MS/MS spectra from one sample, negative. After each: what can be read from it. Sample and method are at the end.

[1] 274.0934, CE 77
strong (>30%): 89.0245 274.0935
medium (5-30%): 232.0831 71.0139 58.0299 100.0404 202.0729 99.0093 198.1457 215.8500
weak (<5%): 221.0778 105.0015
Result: C11H16NO7-; most likely C11H17NO7 as [M-H]-. No structure assigned. Estimated probability 0.96. Retention 5.4 min.
Structure candidates for C11H17NO7 [M-H]-, most likely first: CC(O)=NC1C2OCC(O2)C(O)C1OC(C)C(=O)O 0.43; CC(=O)NC1C2COC(O2)C(O)C1OC(C)C(=O)O 0.06; not listed 0.51
Fragment ions: 58.0299 C2H4NO-; 71.0139 C3H3O2-; 89.0245 C3H5O3-; 99.0093 C4H3O3-; 100.0404 C4H6NO2-; 202.0729 C8H12NO5- (C3H4O2 lost); 232.0831 C9H14NO6- (C2H2O lost); 274.0935 C11H16NO7- precursor

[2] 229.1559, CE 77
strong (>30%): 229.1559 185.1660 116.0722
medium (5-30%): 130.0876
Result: C11H21N2O3-; most likely C11H22N2O3 as [M-H]-. No structure assigned. Likely class: Carboxylic acids and derivatives. Estimated probability 1.00. Retention 3.0 min.
Structure candidates for C11H22N2O3 [M-H]-, most likely first: Valylleucine, CC(C)CC(NC(=O)C(N)C(C)C)C(=O)O 0.24; ValylIsoleucine, CCC(C)C(NC(=O)C(N)C(C)C)C(=O)O 0.15; Leucylvaline, CC(C)CC(N)C(=O)NC(C(=O)O)C(C)C 0.03; not listed 0.58
Fragment ions: 116.0722 C5H10NO2-; 130.0876 C6H12NO2- (C5H9NO lost); 185.1660 C10H21N2O- (CO2 lost); 229.1559 C11H21N2O3- precursor

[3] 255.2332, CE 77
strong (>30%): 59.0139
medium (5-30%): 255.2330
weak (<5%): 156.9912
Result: C16H31O2-; most likely C16H32O2 as [M-H]-. No structure assigned. Likely class: Fatty Acyls. Estimated probability 0.94. Retention 8.1 min.
Structure candidates for C16H32O2 [M-H]-, most likely first: Palmitic acid, CCCCCCCCCCCCCCCC(=O)O 0.30; Tetradecyl acetate, CCCCCCCCCCCCCCOC(C)=O 0.07; not listed 0.63
Fragment ions: 59.0139 C2H3O2-; 255.2330 C16H31O2- precursor

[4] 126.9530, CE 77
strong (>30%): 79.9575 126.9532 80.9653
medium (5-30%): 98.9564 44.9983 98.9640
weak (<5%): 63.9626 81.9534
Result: CH3O3S2-; most likely CH4O3S2 as [M-H]-. No structure assigned. Estimated probability 0.98. Retention 2.2 min.
Structure candidates for CH4O3S2 [M-H]-, most likely first: sulfanylmethanesulfonic acid, O=S(=O)(O)CS 0.38; sulfosulfanylmethane, CSS(=O)(=O)O 0.37; not listed 0.25
Fragment ions: 44.9983 CHO2- (H2OS2 lost); 80.9653 HO3S- (CH2S lost); 126.9532 CH3O3S2- precursor

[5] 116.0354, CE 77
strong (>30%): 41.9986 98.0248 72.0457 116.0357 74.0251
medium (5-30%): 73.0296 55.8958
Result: Ion formula C4H6NO3-; adduct and structure open. Estimated probability 1.00. Retention 7.9 min.
Fragment ions: 41.9986 CNO- (C3H6O2 lost); 72.0457 C3H6NO- (CO2 lost); 73.0296 C3H5O2- (HNCO lost); 74.0251 C2H4NO2- (C2H2O lost); 98.0248 C4H4NO2- (H2O lost); 116.0357 C4H6NO3- precursor

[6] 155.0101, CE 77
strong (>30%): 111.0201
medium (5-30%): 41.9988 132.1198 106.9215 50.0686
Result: C5H3N2O4-; most likely C5H4N2O4 as [M-H]-. No structure assigned. Estimated probability 0.99. Retention 5.7 min.
Structure candidates for C5H4N2O4 [M-H]-, most likely first: Orotic acid, O=C(O)c1cc(O)nc(O)n1 0.34; not listed 0.66
Fragment ions: 41.9988 CNO-; 111.0201 C4H3N2O2- (CO2 lost)

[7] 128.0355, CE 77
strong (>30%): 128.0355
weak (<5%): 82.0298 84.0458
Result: Ion formula C5H6NO3-; adduct and structure open. Likely class: Carboxylic acids and derivatives. Estimated probability 1.00. Retention 7.5 min.
Fragment ions: 82.0298 C4H4NO- (CH2O2 lost); 84.0458 C4H6NO- (CO2 lost); 128.0355 C5H6NO3- precursor

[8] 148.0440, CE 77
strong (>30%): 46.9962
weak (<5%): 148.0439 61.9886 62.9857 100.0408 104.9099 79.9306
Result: C5H11NO2S, seen as [M-H]-; assigned to Methionine, CSCCC(N)C(=O)O. Likely class: Carboxylic acids and derivatives. Estimated probability 0.90. Retention 6.3 min.
Structure candidates for C5H11NO2S [M-H]-, most likely first: Methionine, CSCCC(N)C(=O)O 0.90; not listed 0.10
Fragment ions: 46.9962 CH3S-; 148.0439 C5H10NO2S- precursor

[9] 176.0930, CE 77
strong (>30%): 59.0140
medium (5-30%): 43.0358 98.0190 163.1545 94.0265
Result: Ion formula C7H14NO4-; adduct and structure open. Estimated probability 0.97. Retention 5.9 min.
Fragment ions: 59.0140 C2H3O2-

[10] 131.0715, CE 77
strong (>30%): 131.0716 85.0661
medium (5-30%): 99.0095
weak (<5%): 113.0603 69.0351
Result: Ion formula C6H11O3-; adduct and structure open. Estimated probability 1.00. Retention 2.2 min.
Fragment ions: 69.0351 C4H5O- (C2H6O2 lost); 85.0661 C5H9O- (CH2O2 lost); 113.0603 C6H9O2- (H2O lost); 131.0716 C6H11O3- precursor

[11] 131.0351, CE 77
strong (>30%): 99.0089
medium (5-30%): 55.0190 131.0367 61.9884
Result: Ion formula C5H7O4-; adduct and structure open. Estimated probability 1.00. Retention 3.3 min.
Fragment ions: 55.0190 C3H3O- (C2H4O3 lost); 99.0089 C4H3O3- (CH4O lost)

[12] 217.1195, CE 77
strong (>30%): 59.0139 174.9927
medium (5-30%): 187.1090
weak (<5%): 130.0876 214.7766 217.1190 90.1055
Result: Ion formula C9H17N2O4-; adduct and structure open. Estimated probability 0.99. Retention 5.9 min.
Fragment ions: 59.0139 C2H3O2-; 130.0876 C6H12NO2- (C3H5NO2 lost); 187.1090 C8H15N2O3- (CH2O lost); 217.1190 C9H17N2O4- precursor

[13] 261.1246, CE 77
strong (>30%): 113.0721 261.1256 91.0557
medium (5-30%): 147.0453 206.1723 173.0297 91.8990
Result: Ion formula C14H17N2O3-; adduct and structure open. Likely class: Carboxylic acids and derivatives. Estimated probability 1.00. Retention 4.4 min.
Fragment ions: 91.0557 C7H7-; 113.0721 C5H9N2O-; 147.0453 C9H7O2-; 261.1256 C14H17N2O3- precursor

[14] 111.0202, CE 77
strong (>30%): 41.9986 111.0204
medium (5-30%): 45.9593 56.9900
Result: Ion formula C4H3N2O2-; adduct and structure open. Estimated probability 0.99. Retention 5.6 min.
Fragment ions: 41.9986 CNO- (C3H3NO lost); 111.0204 C4H3N2O2- precursor

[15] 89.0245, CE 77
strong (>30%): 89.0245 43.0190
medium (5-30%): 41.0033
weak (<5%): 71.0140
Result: Ion formula C3H5O3-; adduct and structure open. Estimated probability 1.00. Retention 6.3 min.
Fragment ions: 41.0033 C2HO- (CH4O2 lost); 43.0190 C2H3O- (CH2O2 lost); 71.0140 C3H3O2- (H2O lost); 89.0245 C3H5O3- precursor

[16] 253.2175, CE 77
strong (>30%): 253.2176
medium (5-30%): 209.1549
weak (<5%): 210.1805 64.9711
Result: Ion formula C16H29O2-; adduct and structure open. May be an in-source fragment. Estimated probability 1.00. Retention 2.3 min.
Fragment ions: 209.1549 C13H21O2- (C3H8 lost); 253.2176 C16H29O2- precursor

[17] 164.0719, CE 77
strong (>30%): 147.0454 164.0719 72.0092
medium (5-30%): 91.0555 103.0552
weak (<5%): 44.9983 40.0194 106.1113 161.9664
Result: C9H11NO2, seen as [M-H]-; assigned to Phenylalanine, NC(Cc1ccccc1)C(=O)O. Likely class: Carboxylic acids and derivatives. Estimated probability 0.97. Retention 5.0 min.
Structure candidates for C9H11NO2 [M-H]-, most likely first: Phenylalanine, NC(Cc1ccccc1)C(=O)O 0.97; not listed 0.03
Fragment ions: 72.0092 C2H2NO2- (C7H8 lost); 91.0555 C7H7- (piece *Cc1ccccc1); 103.0552 C8H7- (CH3NO2 lost); 147.0454 C9H7O2- (NH3 lost); 164.0719 C9H10NO2- precursor

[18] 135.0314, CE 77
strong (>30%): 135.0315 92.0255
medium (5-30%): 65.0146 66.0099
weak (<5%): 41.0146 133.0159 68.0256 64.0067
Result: Ion formula C5H3N4O-; adduct and structure open. Likely class: Imidazopyrimidines. Estimated probability 1.00. Retention 2.8 min.
Fragment ions: 65.0146 C3HN2- (C2H2N2O lost); 92.0255 C4H2N3- (HNCO lost); 135.0315 C5H3N4O- precursor

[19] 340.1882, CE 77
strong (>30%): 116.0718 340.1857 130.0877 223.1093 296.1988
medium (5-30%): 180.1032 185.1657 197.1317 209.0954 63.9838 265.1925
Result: Ion formula C16H26N3O5-; adduct and structure open. Estimated probability 0.99. Retention 2.0 min.
Fragment ions: 116.0718 C5H10NO2-; 130.0877 C6H12NO2-; 180.1032 C10H14NO2-; 185.1657 C10H21N2O-; 209.0954 C13H11N3-•; 223.1093 C11H15N2O3-; 265.1925 C15H25N2O2- (CHNO3 lost); 296.1988 C15H26N3O3- (CO2 lost); 340.1857 C16H26N3O5- precursor

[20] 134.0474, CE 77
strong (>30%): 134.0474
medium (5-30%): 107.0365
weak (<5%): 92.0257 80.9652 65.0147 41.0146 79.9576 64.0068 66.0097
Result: Level 2: Adenine | C5H5N5 | [M-H]- | [nH]1cnc2ncnc(N)c12 Regioisomers cannot be ruled out by MS2. (Organoheterocyclic compounds / Imidazopyrimidines). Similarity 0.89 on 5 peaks. Retention 2.3 min.
Fragment ions: 65.0147 C3HN2- (C2H3N3 lost); 92.0257 C4H2N3- (CH2N2 lost); 107.0365 C4H3N4- (HCN lost); 134.0474 C5H4N5- precursor

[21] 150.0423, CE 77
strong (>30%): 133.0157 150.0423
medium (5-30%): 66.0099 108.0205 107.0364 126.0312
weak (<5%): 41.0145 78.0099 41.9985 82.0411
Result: [M-H]- of guanine (C5H5N5O); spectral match. Nc1nc(=O)c2[nH]cnc2[nH]1 Stereochemistry is not determined. Class: Imidazopyrimidines. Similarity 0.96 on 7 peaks. Retention 4.9 min.
Fragment ions: 78.0099 C3N3- (C2H4N2O lost); 82.0411 C3H4N3- (C2N2O lost); 107.0364 C4H3N4- (HNCO lost); 108.0205 C4H2N3O- (CH2N2 lost); 150.0423 C5H4N5O- precursor

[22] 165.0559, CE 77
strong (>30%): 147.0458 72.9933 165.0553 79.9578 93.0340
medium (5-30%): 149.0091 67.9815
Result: Ion formula C9H9O3-; adduct and structure open. Likely class: Phenylpropanoic acids. Estimated probability 1.00. Retention 2.3 min.
Fragment ions: 72.9933 C2HO3- (C7H8 lost); 93.0340 C6H5O- (C3H4O2 lost); 147.0458 C9H7O2- (H2O lost); 165.0553 C9H9O3- precursor

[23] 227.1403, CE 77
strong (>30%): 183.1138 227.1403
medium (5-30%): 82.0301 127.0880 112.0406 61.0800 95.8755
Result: Ion formula C11H19N2O3-; adduct and structure open. Estimated probability 0.99. Retention 4.9 min.
Fragment ions: 82.0301 C4H4NO-; 112.0406 C5H6NO2-; 127.0880 C6H11N2O-; 183.1138 C9H15N2O2- (C2H4O lost); 227.1403 C11H19N2O3- precursor

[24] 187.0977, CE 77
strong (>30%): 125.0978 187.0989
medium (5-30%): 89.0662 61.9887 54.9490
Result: Ion formula C9H15O4-; adduct and structure open. Estimated probability 1.00. Retention 7.9 min.
Fragment ions: 125.0978 C8H13O- (CH2O3 lost); 187.0989 C9H15O4- precursor

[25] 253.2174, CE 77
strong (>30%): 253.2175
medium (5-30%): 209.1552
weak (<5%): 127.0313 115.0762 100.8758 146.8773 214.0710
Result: Ion formula C16H29O2-; adduct and structure open. May be an in-source fragment. Estimated probability 1.00. Retention 2.8 min.
Fragment ions: 115.0762 C6H11O2-; 209.1552 C13H21O2- (C3H8 lost); 253.2175 C16H29O2- precursor

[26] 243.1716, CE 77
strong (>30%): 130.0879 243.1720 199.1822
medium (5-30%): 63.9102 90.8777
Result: C12H23N2O3-; most likely C12H24N2O3 as [M-H]-. No structure assigned. Likely class: Carboxylic acids and derivatives. Estimated probability 0.91. Retention 2.3 min.
Structure candidates for C12H24N2O3 [M-H]-, most likely first: 2-(6-aminohexanoylamino)-3-methylpentanoic acid, CCC(C)C(NC(=O)CCCCCN)C(=O)O 0.26; H-Leu-Ile-OH, CCC(C)C(NC(=O)C(N)CC(C)C)C(=O)O 0.11; Leucylleucine, CC(C)CC(N)C(=O)NC(CC(C)C)C(=O)O 0.08; H-Ile-Leu-OH, CCC(C)C(N)C(=O)NC(CC(C)C)C(=O)O 0.03; not listed 0.52
Fragment ions: 130.0879 C6H12NO2-; 199.1822 C11H23N2O- (CO2 lost); 243.1720 C12H23N2O3- precursor

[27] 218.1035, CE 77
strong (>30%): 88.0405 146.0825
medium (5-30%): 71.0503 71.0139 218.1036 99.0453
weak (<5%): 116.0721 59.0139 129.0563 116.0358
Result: [M-H]- of pantothenic acid (C9H17NO5); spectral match. CC(C)(CO)C(O)C(=O)NCCC(=O)O. Class: Organooxygen compounds. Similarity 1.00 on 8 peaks. Retention 6.3 min.
Fragment ions: 59.0139 C2H3O2- acetate or sugar cross-ring ion; 71.0139 C3H3O2-; 71.0503 C4H7O- (piece *C(C)(C)CO); 88.0405 C3H6NO2-; 99.0453 C5H7O2-; 116.0358 C4H6NO3- (piece *C(=O)NCCC(=O)O); 116.0721 C5H10NO2-; 129.0563 C6H9O3- (piece *C(=O)C(O)C(C)(C)CO); 146.0825 C6H12NO3- (piece *NC(=O)C(O)C(C)(C)CO); 218.1036 C9H16NO5- precursor

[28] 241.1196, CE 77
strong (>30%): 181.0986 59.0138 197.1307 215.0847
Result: Ion formula C11H17N2O4-; adduct and structure open. Estimated probability 0.96. Retention 4.6 min.
Fragment ions: 59.0138 C2H3O2-; 181.0986 C9H13N2O2- (C2H4O2 lost); 197.1307 C10H17N2O2- (CO2 lost)

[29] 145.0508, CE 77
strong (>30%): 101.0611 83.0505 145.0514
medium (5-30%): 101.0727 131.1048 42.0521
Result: Ion formula C6H9O4-; adduct and structure open. Estimated probability 1.00. Retention 7.9 min.
Fragment ions: 83.0505 C5H7O- (CH2O3 lost); 101.0611 C5H9O2- (CO2 lost); 145.0514 C6H9O4- precursor

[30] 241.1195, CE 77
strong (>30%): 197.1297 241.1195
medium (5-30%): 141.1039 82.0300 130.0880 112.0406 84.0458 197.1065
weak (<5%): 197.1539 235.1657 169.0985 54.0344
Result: C11H17N2O4-; most likely C11H18N2O4 as [M-H]-. No structure assigned. Likely class: Carboxylic acids and derivatives. Estimated probability 0.99. Retention 3.8 min.
Structure candidates for C11H18N2O4 [M-H]-, most likely first: Pyroglutamylleucine, CC(C)CC(NC(=O)C1CCC(=O)N1)C(=O)O 0.41; PyroglutamylIsoleucine, CCC(C)C(NC(=O)C1CCC(=O)N1)C(=O)O 0.28; 2-[(5-oxopyrrolidine-2-carbonyl)amino]hexanoic acid, CCCCC(NC(=O)C1CCC(=O)N1)C(=O)O 0.05; not listed 0.26
Fragment ions: 82.0300 C4H4NO-; 84.0458 C4H6NO-; 112.0406 C5H6NO2-; 130.0880 C6H12NO2-; 141.1039 C7H13N2O-; 197.1297 C10H17N2O2- (CO2 lost); 241.1195 C11H17N2O4- precursor

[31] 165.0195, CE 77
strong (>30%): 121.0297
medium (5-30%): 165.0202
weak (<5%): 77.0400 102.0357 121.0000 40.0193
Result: C8H5O4-; most likely C8H6O4 as [M-H]-. No structure assigned. Estimated probability 0.99. Retention 6.8 min.
Structure candidates for C8H6O4 [M-H]-, most likely first: Terephthalic acid, O=C(O)c1ccc(C(=O)O)cc1 0.41; not listed 0.59
Fragment ions: 121.0297 C7H5O2- (CO2 lost); 165.0202 C8H5O4- precursor

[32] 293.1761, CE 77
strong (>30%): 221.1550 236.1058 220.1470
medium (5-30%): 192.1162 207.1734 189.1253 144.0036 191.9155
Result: Level 4: C17H25O4-. Retention 8.4 min.
Fragment ions: 192.1162 C12H16O2-•; 220.1470 C14H20O2-•; 221.1550 C14H21O2- (C3H4O2 lost); 236.1058 C13H16O4-•

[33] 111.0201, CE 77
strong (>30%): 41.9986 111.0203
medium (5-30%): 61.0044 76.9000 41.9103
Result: Ion formula C4H3N2O2-; adduct and structure open. Estimated probability 1.00. Retention 4.9 min.
Fragment ions: 41.9986 CNO- (C3H3NO lost); 111.0203 C4H3N2O2- precursor

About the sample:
MS platform: Thermo Orbitrap Exploris 240
Preparation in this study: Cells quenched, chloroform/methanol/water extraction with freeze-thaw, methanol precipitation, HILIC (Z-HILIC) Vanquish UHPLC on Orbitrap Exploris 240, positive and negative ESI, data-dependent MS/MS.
Run type: pooled QC
Sample metadata: material: Bacterial cells
Data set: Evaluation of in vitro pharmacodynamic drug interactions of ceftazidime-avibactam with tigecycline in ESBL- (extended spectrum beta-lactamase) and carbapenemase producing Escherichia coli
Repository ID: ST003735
